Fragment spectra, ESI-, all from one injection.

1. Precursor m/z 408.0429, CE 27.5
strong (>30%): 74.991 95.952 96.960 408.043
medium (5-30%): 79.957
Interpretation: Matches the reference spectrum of Benzyl glucosinolate. Formula C14H19NO9S2, ion [M-H]-, structure O=S(=O)(O)ON=C(Cc1ccccc1)SC1OC(CO)C(O)C(O)C1O.
Fragment ions: m/z 74.991 C2H3OS-; m/z 96.960 HO4S- hydrogen sulfate; m/z 408.043 C14H18NO9S2- (precursor)

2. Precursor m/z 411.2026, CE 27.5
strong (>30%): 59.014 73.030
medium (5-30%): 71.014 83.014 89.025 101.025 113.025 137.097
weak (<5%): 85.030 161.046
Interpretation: Likely formula C21H32O8 ([M-H]-, ion C21H31O8-).
Possible structures for C21H32O8 [M-H]- (probability): 29% CC(=O)OCC1OC(OC(C)C=CC2C(C)=CC(=O)CC2(C)C)C(O)C(O)C1O; 3% CC(=O)OC1C(OC(C)C=CC2C(C)=CC(=O)CC2(C)C)OC(CO)C(O)C1O (in silico); 68% other
Fragment ions: m/z 59.014 C2H3O2-; m/z 71.014 C3H3O2-; m/z 73.030 C3H5O2-; m/z 83.014 C4H3O2-; m/z 85.030 C4H5O2-; m/z 89.025 C3H5O3-; m/z 101.025 C4H5O3-; m/z 113.025 C5H5O3-; m/z 137.097 C9H13O-; m/z 161.046 C6H9O5-

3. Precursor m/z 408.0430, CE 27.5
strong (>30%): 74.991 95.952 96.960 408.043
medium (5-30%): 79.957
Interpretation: Level 2: Benzyl glucosinolate | C14H19NO9S2 | [M-H]- | O=S(=O)(O)ON=C(Cc1ccccc1)SC1OC(CO)C(O)C(O)C1O.
Fragment ions: m/z 74.991 C2H3OS-; m/z 96.960 HO4S- hydrogen sulfate; m/z 408.043 C14H18NO9S2- (precursor)

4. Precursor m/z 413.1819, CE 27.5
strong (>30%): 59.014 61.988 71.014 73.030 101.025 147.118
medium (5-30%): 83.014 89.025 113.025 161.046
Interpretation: The ion is C20H29O9-.
Fragment ions: m/z 59.014 C2H3O2-; m/z 71.014 C3H3O2-; m/z 73.030 C3H5O2-; m/z 83.014 C4H3O2-; m/z 89.025 C3H5O3-; m/z 101.025 C4H5O3-; m/z 113.025 C5H5O3-; m/z 147.118 C11H15-; m/z 161.046 C6H9O5-

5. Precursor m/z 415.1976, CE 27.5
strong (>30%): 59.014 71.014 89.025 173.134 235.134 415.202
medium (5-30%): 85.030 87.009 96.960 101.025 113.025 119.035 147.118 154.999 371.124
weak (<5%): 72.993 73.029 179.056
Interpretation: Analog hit: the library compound | CC1=C(COC2OC(CO)C(O)C(O)C2O)C(C(CO)C(=O)O)CC1 | [M-H]- | delta +54.0470 | +C4H6. Formula C20H32O9, [M-H]-. Treat the relationship as a lead only.
Fragment ions: m/z 59.014 C2H3O2-; m/z 71.014 C3H3O2-; m/z 72.993 C2HO3-; m/z 73.029 C3H5O2-; m/z 85.030 C4H5O2-; m/z 87.009 C3H3O3-; m/z 89.025 C3H5O3-; m/z 101.025 C4H5O3-; m/z 113.025 C5H5O3-; m/z 119.035 C4H7O4-; m/z 173.134 C13H17-; m/z 179.056 C6H11O6-; m/z 235.134 C14H19O3- (C6H12O6 lost); m/z 415.202 C20H31O9- (precursor)

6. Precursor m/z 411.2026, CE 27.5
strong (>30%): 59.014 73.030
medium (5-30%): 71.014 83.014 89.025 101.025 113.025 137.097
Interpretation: Likely formula C21H32O8 ([M-H]-, ion C21H31O8-).
Possible structures for C21H32O8 [M-H]- (probability): 29% CC(=O)OCC1OC(OC(C)C=CC2C(C)=CC(=O)CC2(C)C)C(O)C(O)C1O; 3% CC(=O)OC1C(OC(C)C=CC2C(C)=CC(=O)CC2(C)C)OC(CO)C(O)C1O (in silico); 68% other
Fragment ions: m/z 59.014 C2H3O2-; m/z 71.014 C3H3O2-; m/z 73.030 C3H5O2-; m/z 83.014 C4H3O2-; m/z 89.025 C3H5O3-; m/z 101.025 C4H5O3-; m/z 113.025 C5H5O3-; m/z 137.097 C9H13O-

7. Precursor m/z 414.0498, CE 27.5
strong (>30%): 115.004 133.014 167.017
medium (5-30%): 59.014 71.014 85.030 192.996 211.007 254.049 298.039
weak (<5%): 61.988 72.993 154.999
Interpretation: Formula only (level 4): C16H17NO10S, [M-H]-.
Fragment ions: m/z 59.014 C2H3O2-; m/z 71.014 C3H3O2-; m/z 72.993 C2HO3-; m/z 85.030 C4H5O2-; m/z 115.004 C4H3O4-; m/z 133.014 C4H5O5-; m/z 167.017 C8H7O2S-; m/z 192.996 C9H5O3S-; m/z 211.007 C9H7O4S-; m/z 254.049 C11H12NO4S- (C5H4O6 lost); m/z 298.039 C12H12NO6S- (C4H4O4 lost)

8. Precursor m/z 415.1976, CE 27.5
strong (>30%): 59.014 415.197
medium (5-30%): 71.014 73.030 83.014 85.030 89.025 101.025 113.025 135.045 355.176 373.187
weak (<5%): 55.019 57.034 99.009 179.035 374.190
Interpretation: The ion is C20H31O9-.
Fragment ions: m/z 55.019 C3H3O-; m/z 57.034 C3H5O-; m/z 59.014 C2H3O2-; m/z 71.014 C3H3O2-; m/z 73.030 C3H5O2-; m/z 83.014 C4H3O2-; m/z 85.030 C4H5O2-; m/z 89.025 C3H5O3-; m/z 99.009 C4H3O3-; m/z 101.025 C4H5O3-; m/z 113.025 C5H5O3-; m/z 135.045 C8H7O2-; m/z 179.035 C9H7O4-; m/z 355.176 C18H27O7- (C2H4O2 lost); m/z 373.187 C18H29O8- (C2H2O lost); m/z 415.197 C20H31O9- (precursor)

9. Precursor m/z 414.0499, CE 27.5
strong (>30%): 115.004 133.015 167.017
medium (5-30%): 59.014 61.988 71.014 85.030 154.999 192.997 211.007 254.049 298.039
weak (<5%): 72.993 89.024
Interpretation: Level 4: C16H17NO10S | [M-H]-.
Fragment ions: m/z 59.014 C2H3O2-; m/z 71.014 C3H3O2-; m/z 72.993 C2HO3-; m/z 85.030 C4H5O2-; m/z 89.024 C3H5O3-; m/z 115.004 C4H3O4-; m/z 133.015 C4H5O5-; m/z 167.017 C8H7O2S-; m/z 192.997 C9H5O3S-; m/z 211.007 C9H7O4S-; m/z 254.049 C11H12NO4S- (C5H4O6 lost); m/z 298.039 C12H12NO6S- (C4H4O4 lost)

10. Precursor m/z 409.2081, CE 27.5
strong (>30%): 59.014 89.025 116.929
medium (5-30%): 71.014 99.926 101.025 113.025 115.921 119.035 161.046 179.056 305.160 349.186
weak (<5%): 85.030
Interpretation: The ion is C18H33O10-.
Fragment ions: m/z 59.014 C2H3O2-; m/z 71.014 C3H3O2-; m/z 85.030 C4H5O2-; m/z 89.025 C3H5O3-; m/z 101.025 C4H5O3-; m/z 113.025 C5H5O3-; m/z 119.035 C4H7O4-; m/z 161.046 C6H9O5-; m/z 179.056 C6H11O6-; m/z 305.160 C14H25O7- (C4H8O3 lost); m/z 349.186 C16H29O8- (C2H4O2 lost)

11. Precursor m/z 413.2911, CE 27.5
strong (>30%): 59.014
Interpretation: The ion is C23H41O6-.
Fragment ions: m/z 59.014 C2H3O2-

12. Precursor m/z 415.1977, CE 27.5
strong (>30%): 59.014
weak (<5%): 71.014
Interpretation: The ion is C20H31O9-.
Fragment ions: m/z 59.014 C2H3O2-; m/z 71.014 C3H3O2-

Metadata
Species named by the depositors: Carica papaya
Mass spectrometer: Q Exactive
Dataset: Reference metabolome of Carica papaya, several tissues, redundant spectra removed
